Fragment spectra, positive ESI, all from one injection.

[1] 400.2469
79.0540 9 C6H7+
81.0697 12 C6H9+
84.0442 16 C4H6NO+
93.0696 9 C7H9+
95.0852 9 C7H11+
105.0696 21 C8H9+
107.0853 21 C8H11+
109.1009 8 C8H13+
119.0852 9 C9H11+
121.1008 8 C9H13+
131.0851 8 C10H11+
133.1008 8 C10H13+
145.1008 33 C11H13+
152.0337 10 C7H6NO3+
152.0700 8 C8H10NO2+
159.1163 14 C12H15+
163.1475 7 C12H19+
173.1320 6 C13H17+
178.0858 18 C10H12NO2+
182.0806 8 C9H12NO3+
188.0548 15
196.0964 41 C10H14NO3+
201.1632 100 C15H21+
202.1665 10
229.1945 9
332.1843 8 C19H26NO4+ (loss of C5H8)
382.2363 22 C24H32NO3+ (loss of H2O)
400.2467 39 C24H34NO4+ precursor
Annotation: C24H33NO4, seen as [M+H]+. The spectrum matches Altersetin, C(=CC=CC)C1C=CC2CC(C)CCC2C1(C)C(O)=C1C(=O)C(C(C)O)N=C1O (MSI level 2). Ambiguous: CC=CC=CC1C=CC2CC(C)CCC2C1(C)C(=O)c1c(O)[nH]c(C(C)O)c1O fits too. (Organoheterocyclic compounds > Pyrrolines). Retention 6.6 min.

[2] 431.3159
85.0646 10
107.0852 8 C8H11+
109.1009 8 C8H13+
113.0594 8
121.1008 12 C9H13+
133.1008 6 C10H13+
145.1008 6 C11H13+
147.1164 11 C11H15+
157.1007 17 C12H13+
159.1164 10 C12H15+
161.1320 4 C12H17+
170.1170 7
171.1165 6 C13H15+
175.1113 6 C12H15O+
182.1171 7
214.1068 24
215.1101 5
253.1944 52 C19H25+
254.1979 7
269.1895 4 C19H25O+
270.1928 8
271.2049 100 C19H27O+
272.2083 13
355.2612 9
412.2850 15
413.3031 31
414.3072 6
431.3136 14 C27H43O4+ precursor
Annotation: Level 3: related to the [M+H]+ ion of diosgenin, CC1CCC2(OC1)OC1CC3C4CC=C5CC(O)CCC5(C)C4CCC3(C)C1C2C, with +O (+15.9949 Da). So [M+H]+ of C27H42O4. The formula is firmer than the structure. Retention 6.6 min.

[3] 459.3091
57.0700 15 C4H9+
69.0698 54 C5H9+
81.0697 18 C6H9+
83.0853 20 C6H11+
85.0646 29 C5H9O+
95.0853 25 C7H11+
107.0852 16 C8H11+
113.0593 17 C6H9O2+
119.0852 13 C9H11+
123.0801 13 C8H11O+
135.0802 13 C9H11O+
137.0958 17 C9H13O+
159.1164 13 C12H15+
191.1062 23 C12H15O2+
197.1319 12 C15H17+
249.1631 21 C19H21+
267.1736 24 C19H23O+
279.2099 12 C21H27+
281.1891 37 C20H25O+
299.1995 18 C20H27O2+
391.2620 53 C27H35O2+ (loss of CH8O3)
405.2779 17 C28H37O2+ (loss of 3 H2O)
409.2726 24 C27H37O3+ (loss of CH6O2)
423.2882 77 C28H39O3+ (loss of 2 H2O)
424.2905 13
441.2992 100 C28H41O4+ (loss of H2O)
442.3020 20
459.3108 37 C28H43O5+ precursor
Annotation: Ion formula C28H43O5+; adduct and structure open. (p = 0.97). Retention 6.7 min.

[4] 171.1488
55.0544 5 C4H7+
57.0700 5 C4H9+
67.0543 3 C5H7+
69.0698 7 C5H9+
71.0854 6 C5H11+
72.0442 44 C3H6NO+ (loss of C6H13N)
81.0697 4 C6H9+ (loss of C3H10N2O)
83.0853 12 C6H11+ (loss of C3H8N2O)
84.0442 8 C4H6NO+ (loss of C5H13N)
88.9523 3
89.0707 68 C3H9N2O+ (loss of C6H10)
93.0697 4 C7H9+ (loss of C2H10N2O)
97.0648 3 C6H9O+ (loss of C3H10N2)
99.0801 6 C6H11O+ (loss of C3H8N2)
100.1118 28 C6H14N+ (loss of C3H5NO)
102.0185 4
107.0852 4 C8H11+ (loss of CH8N2O)
109.1009 9 C8H13+ (loss of CH6N2O)
111.0437 7
111.0802 5 C7H11O+ (loss of C2H8N2)
125.0594 4
125.0957 3 C8H13O+ (loss of CH6N2)
130.0496 12
130.9660 3
142.1461 8
148.9766 12
153.0905 8
171.1491 100 C9H19N2O+ precursor
Annotation: C9H19N2O+; most likely C9H18N2O as [M+H]+. No structure assigned. (p = 0.92). Retention 6.7 min.
Ranked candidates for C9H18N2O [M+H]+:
3-Cyclohexyl-1,1-dimethylurea, CN(C)C(=O)NC1CCCCC1: 14%
other: 86%

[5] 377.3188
55.0544 3 C4H7+
57.0700 4 C4H9+
69.0698 28 C5H9+
81.0697 6 C6H9+
83.0852 8 C6H11+
93.0696 4 C7H9+
95.0852 5 C7H11+
97.1009 3 C7H13+
107.0852 5 C8H11+
109.1009 3 C8H13+
121.1008 3 C9H13+
135.1164 3 C10H15+
149.1320 8 C11H17+
157.1007 60 C12H13+
158.1039 4
159.1163 46 C12H15+
160.1195 3
171.1162 11 C13H15+
183.1162 3 C14H15+
185.1318 2 C14H17+
197.1320 5 C15H17+
211.1472 3 C16H19+
251.1787 4 C19H23+
253.1942 6 C19H25+
377.3188 100 C28H41+ precursor
Annotation: Ion formula C28H41+; adduct and structure open. (p = 0.99). Retention 6.7 min.
Ranked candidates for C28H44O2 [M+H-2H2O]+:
CC1=C(C=CC2=CCCC3(C)C2CCC3C(C)C=CC(C)C(C)C)CC(O)CC1O: 6%
CC(C)C(C)C=CC(C)C1CCC2C3=C(CCC21C)C1(C)CCC(O)CC1(O)C=C3 (in silico): 5%
other: 89%

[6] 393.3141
57.0700 25 C4H9+
69.0698 100 C5H9+
71.0853 13 C5H11+
81.0697 52 C6H9+
83.0853 33 C6H11+
95.0853 20 C7H11+
107.0853 15 C8H11+
109.1008 12 C8H13+
121.1007 9 C9H13+
125.1322 13 C9H17+
145.1007 8 C11H13+
149.0229 47
150.0263 23
157.1008 11 C12H13+
159.1163 9 C12H15+
182.1171 11
197.1324 8 C15H17+
199.1475 8 C15H19+
213.1629 14 C16H21+
215.1427 8 C15H19O+
225.1634 10 C17H21+
249.1631 11 C19H21+
251.1785 10 C19H23+
267.1736 27 C19H23O+
268.1803 12
269.1893 9 C19H25O+
375.3040 16 C28H39+ (loss of H2O)
393.3137 78 C28H41O+ precursor
Annotation: Ion formula C28H41O+; adduct and structure open. Class: Steroids and steroid derivatives. (p = 0.98). Retention 6.8 min.
Ranked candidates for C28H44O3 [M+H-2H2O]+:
3beta,5alpha-dihydroxyergosta-7,22-dien-6-one, CC(C)C(C)C=CC(C)C1CCC2C3=CC(=O)C4(O)CC(O)CCC4(C)C3CCC21C: 5%
CC(C)C(C)C=CC(C)C1CCC2C3=CC(O)C45CC(O)CCC4(C)C3(CCC21C)O5: 5%
CC(C)C(C)C=CC(C)C1CCC2C3(O)C=CC4(O)CC(O)CCC4(C)C3=CCC12C: 4%
other: 86%

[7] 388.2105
67.0541 12 C5H7+
69.0700 13 C5H9+
81.0698 22 C6H9+
95.0851 18 C7H11+
105.0334 12 C7H5O+
105.0698 12 C8H9+
107.0852 15 C8H11+
109.1009 27 C8H13+
132.1016 14 C6H14NO2+
144.0653 13 C6H10NO3+
145.1006 15 C11H13+
152.0705 14 C8H10NO2+
159.1159 13 C12H15+
163.0748 43 C10H11O2+
170.1171 12 C9H16NO2+
173.1321 29 C13H17+
180.0652 21 C9H10NO3+
187.1475 12 C14H19+
199.1475 32 C15H19+
201.1629 15 C15H21+
214.1065 39 C10H16NO4+
242.1171 12 C15H16NO2+
247.1664 50
248.1698 11
324.1949 12 C21H26NO2+ (loss of CH2O2 + H2O)
342.2053 50 C21H28NO3+ (loss of CH2O2)
370.1992 18 C22H28NO4+ (loss of H2O)
388.2127 100 C22H30NO5+ precursor
Annotation: Ion formula C22H30NO5+; adduct and structure open. (p = 0.98). Retention 6.8 min.

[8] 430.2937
85.0646 6
95.0853 5 C7H11+
97.0645 8 C6H9O+
105.0696 5 C8H9+
109.1009 5 C8H13+
119.0852 5 C9H11+
145.1009 6 C11H13+
161.1320 18 C12H17+
163.1477 6 C12H19+
170.1170 29 C9H16NO2+
182.1171 26 C10H16NO2+
196.0960 7 C10H14NO3+
196.1329 6 C11H18NO2+
213.1631 8 C16H21+
214.1068 100 C10H16NO4+
215.1100 6
225.1630 6 C17H21+
253.1944 9
269.1893 17
271.2048 35
316.2263 6 C20H30NO2+
340.2259 11 C22H30NO2+ (loss of C4H10O2)
358.2364 9 C22H32NO3+ (loss of C4H8O)
394.2731 15 C26H36NO2+ (loss of 2 H2O)
411.2878 10
412.2837 71 C26H38NO3+ (loss of H2O)
413.2934 17
430.2962 13 C26H40NO4+ precursor
Annotation: C26H39NO4, [M+H]+: CCC(C)c1c(O)c(C(=O)C2C3C(C)CC(C)CC3C=CC2C2(C)OC2C)c(O)n1C or an isomer (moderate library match). Retention 6.8 min.

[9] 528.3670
57.0700 22 C4H9+
69.0698 100 C5H9+
81.0697 22 C6H9+
83.0853 31 C6H11+
88.0391 26 C3H6NO2+
93.0695 7 C7H9+
95.0853 16 C7H11+
107.0850 9 C8H11+
109.1008 8 C8H13+
116.0338 8 C4H6NO3+
123.1163 7 C9H15+
125.1321 18 C9H17+
134.0445 41 C4H8NO4+
145.1006 9 C11H13+
147.1160 7 C11H15+
157.1006 29 C12H13+
159.1163 24 C12H15+
171.1167 8 C13H15+
186.1487 24 C10H20NO2+
253.1949 13 C19H25+
271.2049 23 C19H27O+
319.1937 9
337.2029 9
360.2205 7
377.3193 46 C28H41+
378.3225 7
395.3295 32 C28H43O+
468.2703 14
Annotation: Ion formula probably C32H50NO5+. This ion alone may not settle the call. (p = 0.83). Retention 6.8 min.

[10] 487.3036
69.0698 5 C5H9+
95.0854 6 C7H11+
121.0643 5 C8H9O+
123.0801 10 C8H11O+
135.0800 5 C9H11O+
145.1009 5 C11H13+
149.1319 10 C11H17+
177.0876 10
201.1632 16 C15H21+
203.1425 14 C14H19O+
207.0982 5
211.1472 6 C16H19+
219.1737 32 C15H23O+
229.1584 7 C16H21O+
295.2047 12 C21H27O+
313.2151 95 C21H29O2+
314.2190 11
334.0071 6
341.2100 40 C22H29O3+
359.2205 8 C22H31O4+
390.0697 29
391.2621 23 C27H35O2+ (loss of C2H8O4)
409.2724 100 C27H37O3+ (loss of C2H6O3)
410.2760 15
427.2827 15 C27H39O4+ (loss of C2H4O2)
446.1320 15
469.2933 18 C29H41O5+ (loss of H2O)
487.3006 25 C29H43O6+ precursor
Annotation: Ion formula C29H43O6+; adduct and structure open. (p = 1.00). Retention 6.8 min.

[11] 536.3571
75.0439 9 C3H7O2+
117.0907 8 C6H13O2+
135.0801 83 C9H11O+
173.0956 18 C12H13O+
191.1062 4 C12H15O2+
209.1167 100 C12H17O3+
210.1201 6
251.1635 61 C15H23O3+
252.1671 5
253.1426 4 C14H21O4+
309.2050 13 C18H29O4+
410.1403 5
454.1660 7
Annotation: C30H50NO7+; most likely C30H46O7 as [M+NH4]+. No structure assigned. Class: Benzene and substituted derivatives. (p = 0.97). Retention 6.8 min.

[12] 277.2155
67.0541 23 C5H7+
69.0698 19 C5H9+
79.0540 25 C6H7+
81.0333 12 C5H5O+
81.0696 30 C6H9+
83.0852 10 C6H11+
91.0540 11 C7H7+
93.0696 47 C7H9+
95.0489 14 C6H7O+
95.0852 20 C7H11+
105.0696 16 C8H9+
107.0852 31 C8H11+
109.1009 11 C8H13+
119.0852 13 C9H11+
121.1008 20 C9H13+
133.1008 14 C10H13+
135.1164 18 C10H15+
147.1164 16 C11H15+
149.1320 14 C11H17+
151.1114 17 C10H15O+
161.1319 16 C12H17+
212.9713 13
226.9505 19
231.0643 18
235.1685 32 C15H23O2+ (loss of C3H6)
235.9871 21
259.0593 15
277.2152 100 C18H29O2+ precursor
Annotation: Ion formula C18H29O2+; adduct and structure open. (p = 1.00). Retention 6.9 min.

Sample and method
Organism or sample type: Alternaria
Mass spectrometer: Q Exactive
Extract: ethyl acetate
Method: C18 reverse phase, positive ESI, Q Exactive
Material: fungal culture extract
Time: 3 weeks
Project: Chemical and Genetic Fungal Diversity
Accession: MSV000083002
